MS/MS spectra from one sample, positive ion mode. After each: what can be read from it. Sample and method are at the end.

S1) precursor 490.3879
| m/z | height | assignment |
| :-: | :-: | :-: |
| 455.3499 | 10000 | C30H47O3+ (loss of H2O + NH3) |
| 473.3594 | 7393 | C30H49O4+ (loss of NH3) |
| 490.3874 | 5923 | precursor |
| 437.3397 | 2705 | C30H45O2+ (loss of 2 H2O + NH3) |
| 456.3493 | 1471 | C29H46NO3+ (loss of CH6O) |
| 454.3374 | 1296 |  |
| 205.1928 | 1250 | C15H25+ |
| 427.3523 | 1163 | C29H47O2+ (loss of CH5NO2) |
| 474.3620 | 1090 |  |
| 472.3447 | 1071 |  |
| 191.1796 | 949 |  |
| 177.1633 | 855 | C13H21+ |
| 217.1952 | 670 | C16H25+ |
| 109.1011 | 654 | C8H13+ |
What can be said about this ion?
The ion is C30H52NO4+. (p = 1.00). Eluted at 703 s.

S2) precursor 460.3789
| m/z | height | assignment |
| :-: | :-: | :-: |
| 460.3777 | 10000 | precursor |
| 425.3412 | 7671 | C29H45O2+ (loss of H2O + NH3) |
| 443.3511 | 6650 | C29H47O3+ (loss of NH3) |
| 343.2611 | 1737 | C23H35O2+ |
| 426.3456 | 1449 |  |
| 407.3289 | 1296 | C29H43O+ (loss of 2 H2O + NH3) |
| 303.2654 | 1088 | C21H35O+ |
| 444.3541 | 1046 |  |
| 143.1063 | 947 | C8H15O2+ |
| 301.2548 | 881 | C21H33O+ |
| 201.1626 | 824 | C15H21+ |
| 442.3741 | 762 |  |
| 191.1780 | 759 |  |
| 325.2495 | 723 |  |
What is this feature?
Level 4: C29H50NO3+. Eluted at 693 s.

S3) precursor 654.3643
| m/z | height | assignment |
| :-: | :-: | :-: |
| 311.1634 | 10000 | C20H23O3+ |
| 293.1530 | 5454 | C20H21O2+ |
| 107.0490 | 2549 | C7H7O+ |
| 265.1580 | 2549 | C19H21O+ |
| 149.0958 | 2290 | C10H13O+ |
| 577.3147 | 2129 | C35H45O7+ (loss of C2H7NO2) |
| 283.1686 | 1864 | C19H23O2+ |
| 161.0953 | 1617 | C11H13O+ |
| 275.1401 | 1382 | C20H19O+ |
| 312.1663 | 1329 |  |
| 247.1471 | 1036 | C19H19+ |
| 189.0908 | 849 | C12H13O2+ |
| 227.1053 | 812 | C15H15O2+ |
| 237.1624 | 769 | C18H21+ |
What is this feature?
Ion C37H52NO9+, likely [M+NH4]+ of C37H48O9; structure open. (p = 1.00). Eluted at 693 s.

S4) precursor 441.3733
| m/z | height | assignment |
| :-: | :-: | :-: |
| 219.1741 | 10000 | C15H23O+ |
| 441.3727 | 8501 | precursor |
| 220.1772 | 1187 |  |
| 423.3600 | 1049 | C30H47O+ (loss of H2O) |
| 233.1892 | 967 | C16H25O+ |
| 191.1789 | 659 |  |
| 151.1112 | 527 | C10H15O+ |
| 177.1630 | 429 | C13H21+ |
| 189.1640 | 398 |  |
| 207.1734 | 358 |  |
| 163.1470 | 311 |  |
| 175.1485 | 287 |  |
| 201.1634 | 286 |  |
| 217.1951 | 271 |  |
Best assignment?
Ion C30H49O2+, likely [M+H]+ of C30H48O2; structure open. (p = 0.97). Eluted at 708 s.

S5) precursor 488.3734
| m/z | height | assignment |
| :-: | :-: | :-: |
| 453.3345 | 10000 | C30H45O3+ (loss of H2O + NH3) |
| 471.3469 | 6938 | C30H47O4+ (loss of NH3) |
| 488.3704 | 3486 | precursor |
| 369.3125 | 2289 | C26H41O+ |
| 454.3367 | 2153 |  |
| 472.3506 | 1344 |  |
| 425.3401 | 1023 | C29H45O2+ (loss of CH5NO2) |
| 435.3235 | 771 | C30H43O2+ (loss of 2 H2O + NH3) |
| 470.3583 | 567 | C30H48NO3+ (loss of H2O) |
| 327.2628 | 484 |  |
| 127.0756 | 469 | C7H11O2+ |
| 109.1005 | 426 | C8H13+ |
| 137.1319 | 419 | C10H17+ |
| 370.3169 | 404 |  |
Which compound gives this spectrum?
Ion C30H50NO4+, likely [M+NH4]+ of C30H46O4; structure open. (p = 0.94). Eluted at 705 s.

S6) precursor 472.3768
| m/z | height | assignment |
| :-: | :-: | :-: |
| 455.3515 | 10000 | C30H47O3+ (loss of NH3) |
| 437.3412 | 5210 | C30H45O2+ (loss of H2O + NH3) |
| 472.3764 | 2764 | precursor |
| 456.3556 | 1846 |  |
| 454.3492 | 1301 |  |
| 438.3397 | 1166 | C29H44NO2+ (loss of CH6O) |
| 325.3108 | 757 | C21H41O2+ |
| 419.3295 | 702 | C30H43O+ (loss of 2 H2O + NH3) |
| 453.3340 | 687 |  |
| 191.1776 | 619 |  |
| 324.3230 | 587 | C21H42NO+ |
| 427.3534 | 520 | C29H47O2+ (loss of CH3NO) |
| 436.3324 | 442 |  |
| 217.1963 | 392 |  |
Annotation?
Ion C30H50NO3+, likely [M+NH4]+ of C30H46O3; structure open. (p = 0.94). Eluted at 697 s.

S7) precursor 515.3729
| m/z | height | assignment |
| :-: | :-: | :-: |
| 455.3506 | 10000 | C30H47O3+ (loss of C2H4O2) |
| 481.3643 | 6416 |  |
| 437.3408 | 3872 | C30H45O2+ (loss of C2H6O3) |
| 515.3704 | 3740 | precursor |
| 497.3603 | 2742 | C32H49O4+ (loss of H2O) |
| 215.1783 | 1979 | C16H23+ |
| 456.3528 | 1869 |  |
| 175.1484 | 1564 | C13H19+ |
| 187.1483 | 1497 | C14H19+ |
| 149.1312 | 1411 |  |
| 438.3425 | 1328 |  |
| 109.1008 | 1326 | C8H13+ |
| 173.1317 | 1324 | C13H17+ |
| 421.3451 | 1293 | C30H45O+ (loss of C2H6O4) |
Identity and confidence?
The ion is C32H51O5+. (p = 1.00). Eluted at 700 s.

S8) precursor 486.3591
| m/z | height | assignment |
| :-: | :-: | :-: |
| 469.3300 | 10000 | C30H45O4+ (loss of NH3) |
| 451.3202 | 8677 | C30H43O3+ (loss of H2O + NH3) |
| 486.3588 | 4114 | precursor |
| 470.3326 | 1632 |  |
| 452.3200 | 1519 | C29H42NO3+ (loss of CH6O) |
| 263.1262 | 1516 | C15H19O4+ |
| 441.3343 | 1252 | C29H45O3+ (loss of CH3NO) |
| 409.3398 | 758 |  |
| 205.1935 | 747 | C15H25+ |
| 423.3202 | 726 | C29H43O2+ (loss of CH5NO2) |
| 163.1469 | 639 |  |
| 452.3645 | 621 |  |
| 273.2572 | 600 | C20H33+ |
| 468.3216 | 593 |  |
What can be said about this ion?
Ion C30H48NO4+, likely [M+NH4]+ of C30H44O4; structure open. (p = 0.92). Eluted at 729 s.

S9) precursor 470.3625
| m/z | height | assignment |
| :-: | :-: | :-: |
| 453.3350 | 10000 | C30H45O3+ (loss of NH3) |
| 435.3243 | 4924 | C30H43O2+ (loss of H2O + NH3) |
| 470.3594 | 1893 | precursor |
| 407.3295 | 1514 | C29H43O+ (loss of CH5NO2) |
| 436.3294 | 1192 |  |
| 454.3433 | 967 |  |
| 325.2857 | 900 | C24H37+ |
| 149.1327 | 739 |  |
| 417.3188 | 702 | C30H41O+ (loss of 2 H2O + NH3) |
| 191.1813 | 656 |  |
| 205.1953 | 572 | C15H25+ |
| 429.3691 | 563 |  |
| 203.1792 | 513 |  |
| 437.3367 | 511 |  |
Which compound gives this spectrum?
Ion C30H48NO3+, likely [M+NH4]+ of C30H44O3; structure open. (p = 0.93). Eluted at 709 s.

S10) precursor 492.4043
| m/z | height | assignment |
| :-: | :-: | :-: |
| 492.4037 | 10000 | precursor |
| 457.3652 | 1611 | C30H49O3+ (loss of H2O + NH3) |
| 439.3554 | 1477 | C30H47O2+ (loss of 2 H2O + NH3) |
| 475.3752 | 1323 | C30H51O4+ (loss of NH3) |
| 474.3665 | 624 |  |
| 456.3547 | 574 |  |
| 429.3686 | 520 | C29H49O2+ (loss of CH5NO2) |
| 191.1798 | 425 |  |
| 421.3465 | 337 | C30H45O+ (loss of H9NO3) |
| 205.1930 | 320 | C15H25+ |
| 440.3580 | 309 |  |
| 458.3732 | 308 |  |
| 95.0852 | 212 | C7H11+ |
| 121.1007 | 209 |  |
Annotation?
The ion is C30H54NO4+. (p = 0.98). Eluted at 695 s.

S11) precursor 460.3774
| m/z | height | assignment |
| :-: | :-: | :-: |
| 443.3486 | 10000 | C29H47O3+ (loss of NH3) |
| 425.3398 | 8228 | C29H45O2+ (loss of H2O + NH3) |
| 460.3763 | 4961 | precursor |
| 426.3423 | 1974 |  |
| 191.1796 | 1896 |  |
| 407.3293 | 1881 | C29H43O+ (loss of 2 H2O + NH3) |
| 442.3700 | 1851 | C29H48NO2+ (loss of H2O) |
| 444.3528 | 1848 |  |
| 207.1737 | 1368 | C14H23O+ |
| 441.3732 | 1324 |  |
| 109.1018 | 1107 | C8H13+ |
| 441.3419 | 1036 |  |
| 189.1639 | 983 |  |
| 424.3616 | 961 | C29H46NO+ (loss of 2 H2O) |
Annotation?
The ion is C29H50NO3+. (p = 1.00). Eluted at 703 s.

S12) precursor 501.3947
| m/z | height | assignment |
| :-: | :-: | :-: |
| 501.3915 | 10000 | precursor |
| 423.3596 | 4717 | C30H47O+ (loss of C2H6O3) |
| 441.3685 | 2124 | C30H49O2+ (loss of C2H4O2) |
| 191.1786 | 1525 |  |
| 143.1058 | 1292 | C8H15O2+ |
| 233.1877 | 1283 | C16H25O+ |
| 485.3564 | 1241 | C31H49O4+ (loss of CH4) |
| 483.3785 | 1221 | C32H51O3+ (loss of H2O) |
| 211.1699 | 1158 | C13H23O2+ |
| 467.3408 | 891 |  |
| 424.3619 | 872 |  |
| 405.3520 | 862 | C30H45+ (loss of C2H8O4) |
| 203.1785 | 827 |  |
| 189.1644 | 803 |  |
Annotation?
The ion is C32H53O4+. (p = 1.00). Eluted at 718 s.

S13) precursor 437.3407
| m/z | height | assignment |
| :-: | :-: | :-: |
| 437.3405 | 10000 | precursor |
| 205.1951 | 2336 | C15H25+ |
| 231.1375 | 1493 | C15H19O2+ |
| 137.1333 | 1136 | C10H17+ |
| 419.3300 | 1030 | C30H43O+ (loss of H2O) |
| 163.0742 | 931 | C10H11O2+ |
| 109.1019 | 767 | C8H13+ |
| 149.1335 | 629 |  |
| 219.2094 | 605 | C16H27+ |
| 163.1486 | 479 |  |
| 135.1156 | 470 |  |
| 95.0866 | 452 | C7H11+ |
| 123.1148 | 429 |  |
| 191.1081 | 363 | C12H15O2+ |
What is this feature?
The ion is C30H45O2+. (p = 1.00). Eluted at 719 s.

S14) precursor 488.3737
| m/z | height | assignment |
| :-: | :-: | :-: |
| 471.3455 | 10000 | C30H47O4+ (loss of NH3) |
| 488.3720 | 3940 | precursor |
| 453.3346 | 3271 | C30H45O3+ (loss of H2O + NH3) |
| 472.3477 | 2126 |  |
| 454.3426 | 521 |  |
| 435.3218 | 486 | C30H43O2+ (loss of 2 H2O + NH3) |
| 425.3403 | 450 | C29H45O2+ (loss of CH5NO2) |
| 205.1948 | 357 |  |
| 137.1314 | 316 |  |
| 443.3486 | 292 |  |
| 470.3688 | 227 |  |
| 439.3622 | 204 |  |
Annotation?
Ion C30H50NO4+, likely [M+NH4]+ of C30H46O4; structure open. (p = 0.96). Eluted at 723 s.

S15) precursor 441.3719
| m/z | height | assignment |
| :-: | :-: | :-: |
| 441.3711 | 10000 | precursor |
| 423.3604 | 4292 | C30H47O+ (loss of H2O) |
| 207.1740 | 1931 | C14H23O+ |
| 191.1793 | 1892 |  |
| 215.1795 | 1724 | C16H23+ |
| 425.3427 | 1558 | C29H45O2+ (loss of CH4) |
| 201.1620 | 1265 | C15H21+ |
| 424.3623 | 1183 |  |
| 189.1640 | 1171 |  |
| 175.1483 | 1163 | C13H19+ |
| 95.0849 | 1029 | C7H11+ |
| 407.3404 | 1027 |  |
| 405.3462 | 985 | C30H45+ (loss of 2 H2O) |
| 217.1938 | 946 | C16H25+ |
Annotation?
The ion is C30H49O2+. (p = 1.00). Eluted at 727 s.

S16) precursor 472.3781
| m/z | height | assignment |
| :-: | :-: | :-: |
| 455.3509 | 10000 | C30H47O3+ (loss of NH3) |
| 437.3410 | 9131 | C30H45O2+ (loss of H2O + NH3) |
| 177.1632 | 3362 | C13H21+ |
| 456.3528 | 1956 |  |
| 438.3430 | 1871 |  |
| 472.3727 | 1445 | precursor |
| 189.1637 | 1068 |  |
| 191.1788 | 969 |  |
| 195.1746 | 938 | C13H23O+ |
| 109.1012 | 892 | C8H13+ |
| 203.1790 | 886 |  |
| 419.3275 | 853 | C30H43O+ (loss of 2 H2O + NH3) |
| 327.2300 | 710 | C22H31O2+ |
| 217.1940 | 640 | C16H25+ |
Which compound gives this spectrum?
Ion C30H50NO3+, likely [M+NH4]+ of C30H46O3; structure open. (p = 0.97). Eluted at 713 s.

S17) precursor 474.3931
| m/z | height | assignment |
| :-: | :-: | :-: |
| 439.3563 | 10000 | C30H47O2+ (loss of H2O + NH3) |
| 457.3664 | 8384 | C30H49O3+ (loss of NH3) |
| 177.1632 | 2307 | C13H21+ |
| 440.3576 | 2184 |  |
| 458.3706 | 1685 |  |
| 201.1629 | 1631 | C15H21+ |
| 189.1633 | 1617 |  |
| 421.3449 | 1595 | C30H45O+ (loss of 2 H2O + NH3) |
| 456.3554 | 1398 |  |
| 203.1799 | 1152 |  |
| 297.2565 | 1143 | C22H33+ |
| 109.1007 | 1129 | C8H13+ |
| 191.1790 | 1121 |  |
| 438.3445 | 1072 |  |
Identity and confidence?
Ion C30H52NO3+, likely [M+NH4]+ of C30H48O3; structure open. (p = 0.97). Eluted at 702 s.

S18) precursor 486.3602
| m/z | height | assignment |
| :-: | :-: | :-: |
| 469.3315 | 10000 | C30H45O4+ (loss of NH3) |
| 451.3203 | 4417 | C30H43O3+ (loss of H2O + NH3) |
| 486.3567 | 4067 | precursor |
| 470.3326 | 2017 |  |
| 125.0602 | 1494 | C7H9O2+ |
| 441.3306 | 1338 | C29H45O3+ (loss of CH3NO) |
| 109.0990 | 1219 | C8H13+ |
| 470.3675 | 1111 |  |
| 409.3128 | 1039 | C28H41O2+ (loss of C2H7NO2) |
| 423.3242 | 950 | C29H43O2+ (loss of CH5NO2) |
| 191.1809 | 806 |  |
| 189.1626 | 740 |  |
| 137.1323 | 732 | C10H17+ |
| 452.3271 | 722 |  |
Which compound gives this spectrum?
Ion C30H48NO4+, likely [M+NH4]+ of C30H44O4; structure open. (p = 0.92). Eluted at 701 s.

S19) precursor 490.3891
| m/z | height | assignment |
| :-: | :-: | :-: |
| 490.3859 | 10000 | precursor |
| 455.3503 | 6318 | C30H47O3+ (loss of H2O + NH3) |
| 473.3611 | 6240 | C30H49O4+ (loss of NH3) |
| 472.3478 | 2896 |  |
| 437.3384 | 2006 | C30H45O2+ (loss of 2 H2O + NH3) |
| 474.3611 | 1151 | C29H48NO4+ (loss of CH4) |
| 456.3530 | 1124 |  |
| 427.3585 | 912 | C29H47O2+ (loss of CH5NO2) |
| 109.1005 | 905 | C8H13+ |
| 454.3345 | 799 |  |
| 123.1177 | 746 |  |
| 413.3389 | 682 | C28H45O2+ (loss of C2H7NO2) |
| 409.3452 | 638 | C29H45O+ (loss of CH7NO3) |
| 261.2570 | 576 | C19H33+ |
What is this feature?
Ion C30H52NO4+, likely [M+NH4]+ of C30H48O4; structure open. (p = 0.97). Eluted at 722 s.

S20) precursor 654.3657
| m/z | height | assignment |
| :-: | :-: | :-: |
| 311.1643 | 10000 | C20H23O3+ |
| 293.1534 | 4187 | C20H21O2+ |
| 577.3159 | 1990 | C35H45O7+ (loss of C2H7NO2) |
| 265.1576 | 1949 | C19H21O+ |
| 149.0964 | 1741 | C10H13O+ |
| 107.0495 | 1580 | C7H7O+ |
| 283.1687 | 1501 | C19H23O2+ |
| 161.0968 | 1154 | C11H13O+ |
| 275.1403 | 1141 | C20H19O+ |
| 312.1668 | 1100 |  |
| 371.1837 | 758 | C22H27O5+ |
| 247.1471 | 755 | C19H19+ |
| 189.0913 | 709 | C12H13O2+ |
| 227.1055 | 628 | C15H15O2+ |
Which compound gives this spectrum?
Ion C37H52NO9+, likely [M+NH4]+ of C37H48O9; structure open. (p = 1.00). Eluted at 695 s.

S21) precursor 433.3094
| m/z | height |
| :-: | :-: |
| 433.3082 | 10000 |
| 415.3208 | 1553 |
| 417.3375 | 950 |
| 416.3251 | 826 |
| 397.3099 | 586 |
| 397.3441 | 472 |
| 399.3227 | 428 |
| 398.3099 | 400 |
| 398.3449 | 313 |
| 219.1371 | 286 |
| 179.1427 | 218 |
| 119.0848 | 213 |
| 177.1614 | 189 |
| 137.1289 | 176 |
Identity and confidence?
Unassigned. Eluted at 714 s.

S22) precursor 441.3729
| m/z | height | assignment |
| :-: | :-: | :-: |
| 441.3715 | 10000 | precursor |
| 423.3619 | 1766 | C30H47O+ (loss of H2O) |
| 191.1784 | 1193 |  |
| 151.1116 | 1020 | C10H15O+ |
| 233.1897 | 662 | C16H25O+ |
| 125.0952 | 583 | C8H13O+ |
| 161.1322 | 543 |  |
| 219.1742 | 531 | C15H23O+ |
| 95.0851 | 530 | C7H11+ |
| 189.1631 | 512 |  |
| 135.1167 | 498 |  |
| 207.1733 | 472 | C14H23O+ |
| 203.1794 | 463 |  |
| 175.1483 | 418 | C13H19+ |
Best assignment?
The ion is C30H49O2+. (p = 0.99). Eluted at 703 s.

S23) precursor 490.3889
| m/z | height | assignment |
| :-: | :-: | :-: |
| 455.3514 | 10000 | C30H47O3+ (loss of H2O + NH3) |
| 473.3612 | 8838 | C30H49O4+ (loss of NH3) |
| 490.3879 | 6406 | precursor |
| 437.3415 | 3137 | C30H45O2+ (loss of 2 H2O + NH3) |
| 456.3523 | 1846 |  |
| 474.3650 | 1730 |  |
| 427.3552 | 1676 | C29H47O2+ (loss of CH5NO2) |
| 472.3490 | 793 |  |
| 438.3454 | 618 |  |
| 231.1730 | 503 | C16H23O+ |
| 409.3463 | 497 | C29H45O+ (loss of CH7NO3) |
| 187.1494 | 460 | C14H19+ |
| 428.3609 | 406 |  |
| 249.1838 | 398 |  |
What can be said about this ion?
Ion C30H52NO4+, likely [M+NH4]+ of C30H48O4; structure open. (p = 0.97). Eluted at 695 s.

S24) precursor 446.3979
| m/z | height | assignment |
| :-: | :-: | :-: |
| 429.3716 | 10000 | C29H49O2+ (loss of NH3) |
| 411.3603 | 4167 | C29H47O+ (loss of H2O + NH3) |
| 430.3746 | 2556 |  |
| 191.1782 | 1111 |  |
| 412.3647 | 941 |  |
| 203.1799 | 539 |  |
| 207.1727 | 448 | C14H23O+ |
| 221.1891 | 428 | C15H25O+ |
| 163.1470 | 369 |  |
| 428.3540 | 320 |  |
| 137.1325 | 305 |  |
| 446.3951 | 302 | precursor |
| 393.3491 | 277 |  |
| 189.1621 | 266 |  |
Annotation?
The ion is C29H52NO2+. (p = 1.00). Eluted at 719 s.

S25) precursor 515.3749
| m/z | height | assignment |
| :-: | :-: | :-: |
| 455.3496 | 10000 | C30H47O3+ (loss of C2H4O2) |
| 481.3679 | 7778 |  |
| 515.3723 | 4905 | precursor |
| 437.3398 | 4697 | C30H45O2+ (loss of C2H6O3) |
| 187.1471 | 2991 | C14H19+ |
| 215.1794 | 2986 | C16H23+ |
| 499.3781 | 2866 |  |
| 189.1620 | 2407 |  |
| 201.1617 | 2203 | C15H21+ |
| 497.3640 | 2124 | C32H49O4+ (loss of H2O) |
| 175.1487 | 2069 | C13H19+ |
| 379.2979 | 2021 | C27H39O+ |
| 421.3427 | 1826 | C30H45O+ (loss of C2H6O4) |
| 121.1019 | 1769 |  |
Best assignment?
The ion is C32H51O5+. (p = 1.00). Eluted at 702 s.

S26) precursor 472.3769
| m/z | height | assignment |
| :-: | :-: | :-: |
| 455.3516 | 10000 | C30H47O3+ (loss of NH3) |
| 437.3394 | 6260 | C30H45O2+ (loss of H2O + NH3) |
| 249.1476 | 2031 | C15H21O3+ |
| 231.1366 | 1866 | C15H19O2+ |
| 456.3531 | 1636 |  |
| 438.3422 | 1357 |  |
| 159.1168 | 1338 | C12H15+ |
| 454.3379 | 1199 |  |
| 177.1271 | 956 | C12H17O+ |
| 419.3286 | 862 | C30H43O+ (loss of 2 H2O + NH3) |
| 453.3351 | 804 |  |
| 191.1801 | 688 |  |
| 409.3441 | 532 | C29H45O+ (loss of CH5NO2) |
| 95.0870 | 531 | C7H11+ |
Which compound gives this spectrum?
Ion C30H50NO3+, likely [M+NH4]+ of C30H46O3; structure open. (p = 0.96). Eluted at 720 s.

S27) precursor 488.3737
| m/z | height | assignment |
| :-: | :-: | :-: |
| 471.3451 | 10000 | C30H47O4+ (loss of NH3) |
| 453.3333 | 4883 | C30H45O3+ (loss of H2O + NH3) |
| 488.3701 | 4004 | precursor |
| 472.3477 | 1665 |  |
| 425.3397 | 1376 | C29H45O2+ (loss of CH5NO2) |
| 454.3414 | 1141 |  |
| 470.3678 | 1060 |  |
| 435.3209 | 839 | C30H43O2+ (loss of 2 H2O + NH3) |
| 191.1772 | 698 |  |
| 443.3513 | 624 | C29H47O3+ (loss of CH3NO) |
| 470.3328 | 562 |  |
| 455.3503 | 517 |  |
| 469.3634 | 514 |  |
| 201.1632 | 490 | C15H21+ |
What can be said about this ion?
Ion C30H50NO4+, likely [M+NH4]+ of C30H46O4; structure open. (p = 0.95). Eluted at 696 s.

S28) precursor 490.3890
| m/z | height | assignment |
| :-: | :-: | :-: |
| 490.3885 | 10000 | precursor |
| 473.3615 | 2117 | C30H49O4+ (loss of NH3) |
| 455.3503 | 1830 | C30H47O3+ (loss of H2O + NH3) |
| 261.2573 | 1447 | C19H33+ |
| 437.3401 | 903 | C30H45O2+ (loss of 2 H2O + NH3) |
| 427.3560 | 545 | C29H47O2+ (loss of CH5NO2) |
| 137.1318 | 399 | C10H17+ |
| 456.3545 | 392 |  |
| 474.3654 | 379 |  |
| 273.2559 | 358 | C20H33+ |
| 315.2665 | 316 | C22H35O+ |
| 253.1436 | 303 | C14H21O4+ |
| 209.1154 | 302 | C12H17O3+ |
| 227.1255 | 282 | C12H19O4+ |
Which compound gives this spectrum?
The ion is C30H52NO4+. (p = 1.00). Eluted at 717 s.

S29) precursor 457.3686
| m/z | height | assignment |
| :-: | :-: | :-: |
| 439.3550 | 10000 | C30H47O2+ (loss of H2O) |
| 441.3709 | 9780 |  |
| 457.3648 | 8311 | precursor |
| 421.3459 | 3113 | C30H45O+ (loss of 2 H2O) |
| 440.3596 | 3064 |  |
| 423.3614 | 2695 |  |
| 191.1787 | 1561 |  |
| 207.1722 | 1528 | C14H23O+ |
| 233.1898 | 1448 | C16H25O+ |
| 175.1472 | 1384 | C13H19+ |
| 177.1628 | 1207 | C13H21+ |
| 109.1010 | 1148 | C8H13+ |
| 203.1786 | 1112 |  |
| 215.1783 | 1077 | C16H23+ |
Identity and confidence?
The ion is C30H49O3+. (p = 1.00). Eluted at 727 s.

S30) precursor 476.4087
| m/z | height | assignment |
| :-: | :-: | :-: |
| 441.3712 | 10000 | C30H49O2+ (loss of H2O + NH3) |
| 273.2562 | 2234 | C20H33+ |
| 442.3750 | 2064 |  |
| 423.3591 | 1487 | C30H47O+ (loss of 2 H2O + NH3) |
| 459.3769 | 1378 | C30H51O3+ (loss of NH3) |
| 249.1829 | 980 | C16H25O2+ |
| 191.1802 | 778 |  |
| 205.1944 | 710 | C15H25+ |
| 267.1930 | 623 | C16H27O3+ |
| 458.3705 | 592 |  |
| 109.1008 | 552 | C8H13+ |
| 189.1638 | 530 |  |
| 163.1487 | 529 |  |
| 305.2449 | 491 | C20H33O2+ |
What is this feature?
Ion C30H54NO3+, likely [M+NH4]+ of C30H50O3; structure open. (p = 0.94). Eluted at 709 s.

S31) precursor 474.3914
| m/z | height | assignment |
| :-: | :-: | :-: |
| 439.3550 | 10000 | C30H47O2+ (loss of H2O + NH3) |
| 457.3635 | 6519 | C30H49O3+ (loss of NH3) |
| 474.3881 | 4031 | precursor |
| 421.3451 | 2869 | C30H45O+ (loss of 2 H2O + NH3) |
| 456.3524 | 2028 |  |
| 440.3560 | 1790 |  |
| 205.1944 | 1382 | C15H25+ |
| 438.3386 | 1232 |  |
| 179.1786 | 1006 | C13H23+ |
| 109.1003 | 1004 | C8H13+ |
| 455.3514 | 989 |  |
| 207.1749 | 936 | C14H23O+ |
| 343.2579 | 925 |  |
| 191.1797 | 911 |  |
What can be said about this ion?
Ion C30H52NO3+, likely [M+NH4]+ of C30H48O3; structure open. (p = 0.95). Eluted at 718 s.

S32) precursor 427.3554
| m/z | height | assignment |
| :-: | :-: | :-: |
| 427.3560 | 10000 | precursor |
| 177.1639 | 1053 | C13H21+ |
| 409.3422 | 1050 | C29H45O+ (loss of H2O) |
| 109.1011 | 897 | C8H13+ |
| 135.1166 | 868 |  |
| 161.1306 | 718 |  |
| 191.1777 | 646 |  |
| 133.1011 | 622 | C10H13+ |
| 121.1002 | 616 |  |
| 163.1478 | 577 |  |
| 95.0839 | 560 | C7H11+ |
| 173.1341 | 529 | C13H17+ |
| 203.1769 | 527 |  |
| 147.1160 | 483 | C11H15+ |
Best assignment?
Tentative composition C29H47O2+. (p = 0.84). Eluted at 706 s.
Candidates for C29H46O2 [M+H]+, with the chance of each: CC(=O)C(C)CCC(C)C1CCC2(C)C3CCC4C(C)C(=O)CCC45CC35CCC12C 0.13; CC1(C)CCC2(O)CCC3(C)C(=CCC4C5(C)CCC(=O)C(C)(C)C5CCC43C)C2C1 0.09; CC1(C)CCC2(O)CCC3(C)C(=CC(O)C4C5(C)CC=CC(C)(C)C5CCC43C)C2C1 0.04; other 0.74

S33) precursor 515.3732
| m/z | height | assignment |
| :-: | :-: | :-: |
| 515.3726 | 10000 | precursor |
| 498.3670 | 1995 |  |
| 481.3632 | 1832 |  |
| 189.1631 | 1697 |  |
| 437.3396 | 1499 | C30H45O2+ (loss of C2H6O3) |
| 497.3610 | 1350 | C32H49O4+ (loss of H2O) |
| 135.1163 | 1210 |  |
| 499.3724 | 1117 |  |
| 439.3523 | 1014 | C30H47O2+ (loss of C2H4O3) |
| 121.1005 | 897 |  |
| 438.3412 | 857 |  |
| 191.1807 | 823 |  |
| 147.1178 | 783 | C11H15+ |
| 175.1465 | 754 | C13H19+ |
Best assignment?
The ion is C32H51O5+. May be an in-source fragment. (p = 0.95). Eluted at 728 s.

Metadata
Source given for the study: eudicotyledons
Mass spectrometer: Maxis II q-TOF
Preparation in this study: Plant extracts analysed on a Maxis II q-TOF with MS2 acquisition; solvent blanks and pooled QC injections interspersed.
Project: Various plant parts
